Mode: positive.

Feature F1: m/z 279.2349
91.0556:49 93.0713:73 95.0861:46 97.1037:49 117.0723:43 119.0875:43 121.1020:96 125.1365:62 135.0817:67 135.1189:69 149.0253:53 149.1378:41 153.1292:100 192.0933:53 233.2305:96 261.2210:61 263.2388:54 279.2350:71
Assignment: Composition C18H31O2+; not identified further. Observed at 6.5 min.
Assigned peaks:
91.0556 = C7H7+
93.0713 = C7H9+
95.0861 = C7H11+
97.1037 = C7H13+
117.0723 = C9H9+
119.0875 = C9H11+
121.1020 = C9H13+
135.0817 = C9H11O+
135.1189 = C10H15+
153.1292 = C10H17O+
233.2305 = C17H29+ (loss of CH2O2)
261.2210 = C18H29O+ (loss of H2O)
279.2350 = C18H31O2+ precursor

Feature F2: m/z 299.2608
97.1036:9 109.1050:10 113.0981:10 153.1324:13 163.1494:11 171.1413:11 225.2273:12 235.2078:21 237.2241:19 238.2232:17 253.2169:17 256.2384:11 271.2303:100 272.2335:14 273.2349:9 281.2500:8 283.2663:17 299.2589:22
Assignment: Composition C18H35O3+; not identified further. Observed at 7.2 min.
Assigned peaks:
97.1036 = C7H13+
113.0981 = C7H13O+
163.1494 = C12H19+
171.1413 = C10H19O2+
235.2078 = C16H27O+ (loss of C2H8O2)
237.2241 = C16H29O+ (loss of C2H6O2)
253.2169 = C16H29O2+ (loss of C2H6O)
271.2303 = C16H31O3+ (loss of C2H4)
281.2500 = C18H33O2+ (loss of H2O)
299.2589 = C18H35O3+ precursor
Structure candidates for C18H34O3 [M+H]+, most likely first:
0.07 12-Oxooctadecanoic acid, CCCCCCC(=O)CCCCCCCCCCC(=O)O
0.05 10-Oxooctadecanoic acid, CCCCCCCCC(=O)CCCCCCCCC(=O)O
0.04 FA 18:1+1O, CCCCCCCCC1OC1CCCCCCCC(=O)O
0.04 8-oxo-octadecanoic acid, CCCCCCCCCCC(=O)CCCCCCC(=O)O
0.80 none of these

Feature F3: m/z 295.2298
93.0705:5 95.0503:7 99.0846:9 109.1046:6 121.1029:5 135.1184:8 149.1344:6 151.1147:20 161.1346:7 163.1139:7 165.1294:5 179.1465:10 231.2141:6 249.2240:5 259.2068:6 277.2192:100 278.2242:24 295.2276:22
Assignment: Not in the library, but it fragments like FA 18:2;O offset by -2.0157 = -H2. Likely C18H30O3, observed as [M+H]+. The formula is firmer than the structure. Observed at 6.1 min.
Assigned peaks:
93.0705 = C7H9+
121.1029 = C9H13+
135.1184 = C10H15+
149.1344 = C11H17+
151.1147 = C10H15O+
161.1346 = C12H17+
163.1139 = C11H15O+
165.1294 = C11H17O+
179.1465 = C12H19O+
231.2141 = C17H27+ (loss of CH2O2 + H2O)
249.2240 = C17H29O+ (loss of CH2O2)
259.2068 = C18H27O+ (loss of 2 H2O)
277.2192 = C18H29O2+ (loss of H2O)

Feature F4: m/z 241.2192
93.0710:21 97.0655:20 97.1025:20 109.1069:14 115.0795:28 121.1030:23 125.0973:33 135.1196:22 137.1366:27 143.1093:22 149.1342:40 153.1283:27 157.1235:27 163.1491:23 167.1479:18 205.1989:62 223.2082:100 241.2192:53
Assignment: Ion C15H29O2+, likely [M+H]+ of C15H28O2; structure open. Observed at 6.9 min.
Assigned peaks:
93.0710 = C7H9+
97.0655 = C6H9O+
97.1025 = C7H13+
121.1030 = C9H13+
125.0973 = C8H13O+
143.1093 = C8H15O2+ (loss of C7H14)
153.1283 = C10H17O+ (loss of C5H12O)
157.1235 = C9H17O2+ (loss of C6H12)
163.1491 = C12H19+ (loss of C3H10O2)
205.1989 = C15H25+ (loss of 2 H2O)
223.2082 = C15H27O+ (loss of H2O)
241.2192 = C15H29O2+ precursor

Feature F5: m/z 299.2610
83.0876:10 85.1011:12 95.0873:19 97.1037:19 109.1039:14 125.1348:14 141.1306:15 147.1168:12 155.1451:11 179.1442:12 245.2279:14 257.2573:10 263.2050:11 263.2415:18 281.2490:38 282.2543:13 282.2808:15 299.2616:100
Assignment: Composition C18H35O3+; not identified further. Observed at 5.6 min.
Assigned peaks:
83.0876 = C6H11+
85.1011 = C6H13+
95.0873 = C7H11+
97.1037 = C7H13+
109.1039 = C8H13+
125.1348 = C9H17+
147.1168 = C11H15+
155.1451 = C10H19O+
245.2279 = C18H29+ (loss of 3 H2O)
263.2415 = C18H31O+ (loss of 2 H2O)
281.2490 = C18H33O2+ (loss of H2O)
299.2616 = C18H35O3+ precursor

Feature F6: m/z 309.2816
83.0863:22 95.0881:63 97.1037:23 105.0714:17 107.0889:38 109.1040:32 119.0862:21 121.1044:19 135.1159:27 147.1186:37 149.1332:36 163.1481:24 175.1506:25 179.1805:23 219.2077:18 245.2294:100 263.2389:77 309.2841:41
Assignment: Ion C20H37O2+, likely [M+H]+ of C20H36O2; structure open. Class: Fatty Acyls. Observed at 7.3 min.
Assigned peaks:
83.0863 = C6H11+
95.0881 = C7H11+
97.1037 = C7H13+
105.0714 = C8H9+
119.0862 = C9H11+
147.1186 = C11H15+
149.1332 = C11H17+
163.1481 = C12H19+
179.1805 = C13H23+
245.2294 = C18H29+ (loss of C2H8O2)
263.2389 = C18H31O+ (loss of C2H6O)
309.2841 = C20H37O2+ precursor

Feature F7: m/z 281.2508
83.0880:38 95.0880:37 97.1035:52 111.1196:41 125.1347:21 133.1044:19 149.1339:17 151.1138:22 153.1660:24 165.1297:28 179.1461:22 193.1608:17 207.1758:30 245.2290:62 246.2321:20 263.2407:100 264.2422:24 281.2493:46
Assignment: Composition C18H33O2+; not identified further. Class: Fatty Acyls. Observed at 6.2 min.
Assigned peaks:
95.0880 = C7H11+
97.1035 = C7H13+
125.1347 = C9H17+
149.1339 = C11H17+
151.1138 = C10H15O+
153.1660 = C11H21+
165.1297 = C11H17O+
179.1461 = C12H19O+
193.1608 = C13H21O+ (loss of C5H12O)
207.1758 = C14H23O+ (loss of C4H10O)
245.2290 = C18H29+ (loss of 2 H2O)
263.2407 = C18H31O+ (loss of H2O)
281.2493 = C18H33O2+ precursor

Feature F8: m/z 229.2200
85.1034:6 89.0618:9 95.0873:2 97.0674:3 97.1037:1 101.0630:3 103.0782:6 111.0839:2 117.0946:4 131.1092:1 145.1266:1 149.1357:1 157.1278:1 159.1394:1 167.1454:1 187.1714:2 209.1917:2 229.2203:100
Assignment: Ion C14H29O2+, likely [M+H]+ of C14H28O2; structure open. Observed at 7.0 min.
Assigned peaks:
85.1034 = C6H13+
95.0873 = C7H11+
97.0674 = C6H9O+
97.1037 = C7H13+
131.1092 = C7H15O2+ (loss of C7H14)
159.1394 = C9H19O2+ (loss of C5H10)
167.1454 = C11H19O+ (loss of C3H10O)
187.1714 = C11H23O2+ (loss of C3H6)
229.2203 = C14H29O2+ precursor

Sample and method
Organism or sample type: Homo sapiens
Mass spectrometer: maXis
Preparation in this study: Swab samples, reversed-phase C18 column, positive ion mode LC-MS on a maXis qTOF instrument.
Method: C18 column, positive mode, maXis
Material: swab, ear
Study: Surferbiome Morocco
